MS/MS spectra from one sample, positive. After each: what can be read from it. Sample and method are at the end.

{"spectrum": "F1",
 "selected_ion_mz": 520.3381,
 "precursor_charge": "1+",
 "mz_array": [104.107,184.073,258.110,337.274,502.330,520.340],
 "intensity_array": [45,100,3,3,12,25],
 "label": ["C5H14NO+","C5H15NO4P+","","","C26H49NO6P+","C26H51NO7P+ (precursor)"]}
ID: Lipid: LPC 18:2 (C26H50NO7P, [M+H]+). Double-bond position and branching are not determined. RT = 6.8 min

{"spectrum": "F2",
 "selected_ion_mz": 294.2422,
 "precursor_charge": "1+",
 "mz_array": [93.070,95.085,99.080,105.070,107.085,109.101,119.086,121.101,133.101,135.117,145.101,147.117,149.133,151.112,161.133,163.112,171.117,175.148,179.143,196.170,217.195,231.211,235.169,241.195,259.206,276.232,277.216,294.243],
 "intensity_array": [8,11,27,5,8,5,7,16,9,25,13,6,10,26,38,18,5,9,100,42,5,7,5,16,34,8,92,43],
 "label": ["C7H9+","C7H11+","C6H11O+","C8H9+","C8H11+","C8H13+","C9H11+","C9H13+","C10H13+","C10H15+","C11H13+","C11H15+","C11H17+","C10H15O+","C12H17+","C11H15O+","","C13H19+","C12H19O+","C12H22NO+","C16H25+","C17H27+","C15H23O2+","C18H25+","C18H27O+","C18H30NO+","C18H29O2+","C18H32NO2+ (precursor)"]}
ID: Ion formula C18H32NO2+; adduct and structure open. RT = 5.0 min

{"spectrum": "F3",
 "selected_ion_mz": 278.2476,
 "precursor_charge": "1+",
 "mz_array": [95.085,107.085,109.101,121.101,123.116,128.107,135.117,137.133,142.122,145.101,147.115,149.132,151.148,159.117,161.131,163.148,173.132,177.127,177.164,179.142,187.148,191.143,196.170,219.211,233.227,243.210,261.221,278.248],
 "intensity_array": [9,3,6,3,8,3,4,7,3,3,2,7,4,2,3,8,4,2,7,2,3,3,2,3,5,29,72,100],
 "label": ["C7H11+","","C8H13+","C9H13+","C9H15+","","C10H15+","C10H17+","","","","C11H17+","C11H19+","","","C12H19+","","","C13H21+","","","","","","C17H29+","C18H27+","C18H29O+","C18H32NO+ (precursor)"]}
ID: Ion formula C18H32NO+; adduct and structure open. RT = 4.4 min

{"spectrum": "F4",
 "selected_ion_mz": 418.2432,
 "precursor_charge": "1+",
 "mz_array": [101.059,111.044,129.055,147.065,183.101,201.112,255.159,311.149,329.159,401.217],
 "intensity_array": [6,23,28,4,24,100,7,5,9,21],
 "label": ["C5H9O2+","C6H7O2+","C6H9O3+","C6H11O4+","C10H15O3+","C10H17O4+","C14H23O4+","","","C20H33O8+"]}
ID: Tentative: (AA-BD)2 cylic (C20H32O8, [M+NH4]+), O=C1CCCCC(=O)OCCCCOC(=O)CCCCC(=O)OCCCCO1, or a close isomer. RT = 3.5 min

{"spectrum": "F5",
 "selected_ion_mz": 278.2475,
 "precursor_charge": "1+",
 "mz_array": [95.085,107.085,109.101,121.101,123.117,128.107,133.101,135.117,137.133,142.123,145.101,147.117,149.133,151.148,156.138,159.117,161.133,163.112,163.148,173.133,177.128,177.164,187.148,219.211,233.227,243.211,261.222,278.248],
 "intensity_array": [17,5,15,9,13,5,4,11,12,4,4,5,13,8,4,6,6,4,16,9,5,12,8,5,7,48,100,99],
 "label": ["C7H11+","C8H11+","C8H13+","C9H13+","C9H15+","C7H14NO+","C10H13+","C10H15+","C10H17+","C8H16NO+","","C11H15+","C11H17+","C11H19+","C9H18NO+","","C12H17+","C11H15O+","C12H19+","","C12H17O+","C13H21+","","C16H27+","C17H29+","C18H27+","C18H29O+","C18H32NO+ (precursor)"]}
ID: Ion formula C18H32NO+; adduct and structure open. RT = 5.2 min

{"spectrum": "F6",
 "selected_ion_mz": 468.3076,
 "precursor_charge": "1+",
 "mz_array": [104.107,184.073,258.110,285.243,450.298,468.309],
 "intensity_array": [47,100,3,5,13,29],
 "label": ["C5H14NO+","C5H15NO4P+","","C17H33O3+","C22H45NO6P+","C22H47NO7P+ (precursor)"]}
ID: Level 3: LPC 14:0 | C22H46NO7P | [M+H]+. RT = 6.1 min

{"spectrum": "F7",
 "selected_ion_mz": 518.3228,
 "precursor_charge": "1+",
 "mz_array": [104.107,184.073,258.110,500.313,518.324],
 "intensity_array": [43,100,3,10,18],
 "label": ["C5H14NO+","C5H15NO4P+","","C26H47NO6P+","C26H49NO7P+ (precursor)"]}
ID: Fragments are those of a lysophosphatidylcholine. Mass fits LPC 18:3, C26H48NO7P, as [M+H]+. RT = 6.2 min

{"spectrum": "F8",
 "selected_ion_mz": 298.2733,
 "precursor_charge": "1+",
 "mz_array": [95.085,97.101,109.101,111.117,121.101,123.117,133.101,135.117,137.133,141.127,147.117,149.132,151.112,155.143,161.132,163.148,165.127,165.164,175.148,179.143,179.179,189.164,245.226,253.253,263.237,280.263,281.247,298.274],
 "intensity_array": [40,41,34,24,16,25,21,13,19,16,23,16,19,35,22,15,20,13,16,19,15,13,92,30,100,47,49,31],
 "label": ["C7H11+","C7H13+","C8H13+","C8H15+","C9H13+","C9H15+","C10H13+","C10H15+","C10H17+","C9H17O+","C11H15+","C11H17+","C10H15O+","C10H19O+","C12H17+","C12H19+","","C12H21+","","","C13H23+","","C18H29+","C17H33O+","C18H31O+","C18H34NO+","C18H33O2+","C18H36NO2+ (precursor)"]}
ID: Ion formula C18H36NO2+; adduct and structure open. Likely class: Fatty Acyls. RT = 6.7 min

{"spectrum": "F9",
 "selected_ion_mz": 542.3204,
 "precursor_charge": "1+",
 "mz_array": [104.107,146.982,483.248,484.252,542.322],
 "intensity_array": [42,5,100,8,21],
 "label": ["C5H14NO+","C2H5NaO4P+","C23H41NaO7P+","","C26H50NNaO7P+ (precursor)"]}
ID: C26H50NNaO7P+; most likely C26H50NO7P as [M+Na]+. No structure assigned. Likely class: Glycerophospholipids. RT = 6.7 min

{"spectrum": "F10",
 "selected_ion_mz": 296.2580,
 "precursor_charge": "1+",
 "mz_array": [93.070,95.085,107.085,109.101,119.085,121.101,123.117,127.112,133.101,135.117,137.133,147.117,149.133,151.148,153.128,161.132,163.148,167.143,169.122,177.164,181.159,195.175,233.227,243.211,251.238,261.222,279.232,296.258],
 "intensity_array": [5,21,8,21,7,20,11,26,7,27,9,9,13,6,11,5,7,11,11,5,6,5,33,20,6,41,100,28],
 "label": ["C7H9+","C7H11+","C8H11+","C8H13+","C9H11+","C9H13+","C9H15+","C8H15O+","C10H13+","C10H15+","C10H17+","C11H15+","C11H17+","C11H19+","C10H17O+","C12H17+","C12H19+","C11H19O+","C10H17O2+","C13H21+","C12H21O+","C13H23O+","C17H29+","C18H27+","C17H31O+","C18H29O+","C18H31O2+","C18H34NO2+ (precursor)"]}
ID: Ion formula C18H34NO2+; adduct and structure open. RT = 3.9 min

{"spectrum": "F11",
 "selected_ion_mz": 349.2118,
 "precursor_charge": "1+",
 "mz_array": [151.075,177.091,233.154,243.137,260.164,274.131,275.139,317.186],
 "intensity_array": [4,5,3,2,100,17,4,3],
 "label": ["C9H11O2+","C11H13O2+","","","C16H22NO2+","C15H18N2O3+•","C15H19N2O3+",""]}
ID: C19H29N2O4+; most likely C19H28N2O4 as [M+H]+. No structure assigned. RT = 3.5 min

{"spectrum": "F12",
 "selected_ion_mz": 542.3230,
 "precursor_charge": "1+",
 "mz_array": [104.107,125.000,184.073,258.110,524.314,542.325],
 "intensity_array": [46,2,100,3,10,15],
 "label": ["C5H14NO+","","C5H15NO4P+","","C28H47NO6P+","C28H49NO7P+ (precursor)"]}
ID: lysophosphatidylcholine; LPC 20:5; C28H48NO7P; [M+H]+. RT = 5.9 min

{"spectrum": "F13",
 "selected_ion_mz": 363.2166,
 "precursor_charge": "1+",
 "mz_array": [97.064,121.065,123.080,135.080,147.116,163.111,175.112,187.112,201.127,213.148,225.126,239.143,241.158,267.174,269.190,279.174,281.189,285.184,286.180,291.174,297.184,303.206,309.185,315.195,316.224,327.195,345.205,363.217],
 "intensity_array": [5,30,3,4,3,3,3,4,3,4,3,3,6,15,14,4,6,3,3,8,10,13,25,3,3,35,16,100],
 "label": ["C6H9O+","C8H9O+","C8H11O+","C9H11O+","C11H15+","C11H15O+","C12H15O+","C13H15O+","C14H17O+","","","","C17H21O+","C19H23O+","C19H25O+","C20H23O+","C20H25O+","","","C21H23O+","C20H25O2+","","C21H25O2+","C20H27O3+","","C21H27O3+","C21H29O4+","C21H31O5+ (precursor)"]}
ID: [M+H]+, C21H30O5, CC12CCC(=O)C=C1CCC1C2C(O)CC2(C)C1CCC2(O)C(=O)CO, Hydrocortisone [level 2] No standard was run, so an isomer is possible. RT = 3.0 min

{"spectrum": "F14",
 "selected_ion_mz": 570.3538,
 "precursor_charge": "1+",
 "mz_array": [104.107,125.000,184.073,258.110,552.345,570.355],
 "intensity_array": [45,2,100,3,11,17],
 "label": ["C5H14NO+","","C5H15NO4P+","","C30H51NO6P+","C30H53NO7P+ (precursor)"]}
ID: LPC 22:5, C30H52NO7P, [M+H]+; lysophosphatidylcholine by its class-specific fragments. RT = 6.8 min

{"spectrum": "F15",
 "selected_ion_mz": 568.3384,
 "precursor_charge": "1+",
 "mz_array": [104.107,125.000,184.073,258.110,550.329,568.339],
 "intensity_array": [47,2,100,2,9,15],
 "label": ["C5H14NO+","","C5H15NO4P+","","C30H49NO6P+","C30H51NO7P+ (precursor)"]}
ID: LPC 22:6, C30H50NO7P, [M+H]+; lysophosphatidylcholine by its class-specific fragments. Double-bond position and branching are not determined. RT = 6.5 min

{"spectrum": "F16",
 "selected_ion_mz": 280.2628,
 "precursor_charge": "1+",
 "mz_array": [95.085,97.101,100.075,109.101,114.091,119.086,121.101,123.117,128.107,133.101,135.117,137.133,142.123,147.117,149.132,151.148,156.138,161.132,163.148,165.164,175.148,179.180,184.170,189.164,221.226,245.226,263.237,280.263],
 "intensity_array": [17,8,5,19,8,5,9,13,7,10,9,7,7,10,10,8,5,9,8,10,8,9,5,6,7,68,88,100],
 "label": ["C7H11+","C7H13+","C5H10NO+","C8H13+","C6H12NO+","C9H11+","C9H13+","C9H15+","C7H14NO+","C10H13+","C10H15+","C10H17+","C8H16NO+","C11H15+","C11H17+","C11H19+","C9H18NO+","","C12H19+","C12H21+","","C13H23+","C11H22NO+","","C16H29+","C18H29+","C18H31O+","C18H34NO+ (precursor)"]}
ID: Ion formula C18H34NO+; adduct and structure open. RT = 5.9 min

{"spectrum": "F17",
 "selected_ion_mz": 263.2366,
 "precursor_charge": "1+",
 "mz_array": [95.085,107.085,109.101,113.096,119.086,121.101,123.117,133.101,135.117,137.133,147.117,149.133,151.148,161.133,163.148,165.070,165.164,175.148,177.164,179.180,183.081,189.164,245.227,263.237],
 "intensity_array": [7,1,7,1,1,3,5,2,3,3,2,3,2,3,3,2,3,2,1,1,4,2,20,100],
 "label": ["C7H11+","C8H11+","C8H13+","C7H13O+","C9H11+","C9H13+","C9H15+","C10H13+","C10H15+","C10H17+","C11H15+","C11H17+","C11H19+","C12H17+","C12H19+","","C12H21+","C13H19+","C13H21+","C13H23+","","C14H21+","C18H29+","C18H31O+ (precursor)"]}
ID: Ion formula C18H31O+; adduct and structure open. Likely class: Fatty Acyls. RT = 5.8 min

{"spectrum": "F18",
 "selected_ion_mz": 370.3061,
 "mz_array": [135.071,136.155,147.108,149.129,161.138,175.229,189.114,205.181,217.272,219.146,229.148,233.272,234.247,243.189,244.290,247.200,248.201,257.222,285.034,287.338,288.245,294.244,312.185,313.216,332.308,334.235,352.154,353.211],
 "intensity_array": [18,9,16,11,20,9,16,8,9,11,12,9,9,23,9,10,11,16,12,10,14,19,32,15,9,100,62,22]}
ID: No annotation. RT = 3.4 min

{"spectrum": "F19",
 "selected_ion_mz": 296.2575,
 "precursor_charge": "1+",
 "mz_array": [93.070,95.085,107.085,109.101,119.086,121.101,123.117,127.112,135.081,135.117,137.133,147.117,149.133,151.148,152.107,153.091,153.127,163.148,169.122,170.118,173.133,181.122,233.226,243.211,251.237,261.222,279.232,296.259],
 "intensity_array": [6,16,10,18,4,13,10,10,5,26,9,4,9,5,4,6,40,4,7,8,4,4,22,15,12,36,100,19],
 "label": ["C7H9+","C7H11+","C8H11+","C8H13+","C9H11+","C9H13+","C9H15+","C8H15O+","C9H11O+","C10H15+","C10H17+","C11H15+","C11H17+","C11H19+","C9H14NO+","C9H13O2+","C10H17O+","C12H19+","C10H17O2+","C9H16NO2+","","C11H17O2+","C17H29+","C18H27+","C17H31O+","C18H29O+","C18H31O2+","C18H34NO2+ (precursor)"]}
ID: Ion formula C18H34NO2+; adduct and structure open. RT = 6.0 min

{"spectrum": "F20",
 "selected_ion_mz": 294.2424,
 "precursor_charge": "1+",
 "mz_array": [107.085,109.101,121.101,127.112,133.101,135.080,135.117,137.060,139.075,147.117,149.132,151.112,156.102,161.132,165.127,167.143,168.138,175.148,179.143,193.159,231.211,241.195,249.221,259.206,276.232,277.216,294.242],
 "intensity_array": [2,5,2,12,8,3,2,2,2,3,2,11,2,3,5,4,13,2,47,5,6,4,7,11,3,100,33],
 "label": ["","C8H13+","","C8H15O+","C10H13+","","","","","","","C10H15O+","","","C11H17O+","","C10H18NO+","","C12H19O+","C13H21O+","C17H27+","C18H25+","C17H29O+","C18H27O+","","C18H29O2+","C18H32NO2+ (precursor)"]}
ID: Ion formula C18H32NO2+; adduct and structure open. RT = 4.0 min

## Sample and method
Organism or sample type: Homo sapiens
Extract: modified Folch chloroform/methanol
Method: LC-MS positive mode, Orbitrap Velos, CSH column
Material: plasma
Data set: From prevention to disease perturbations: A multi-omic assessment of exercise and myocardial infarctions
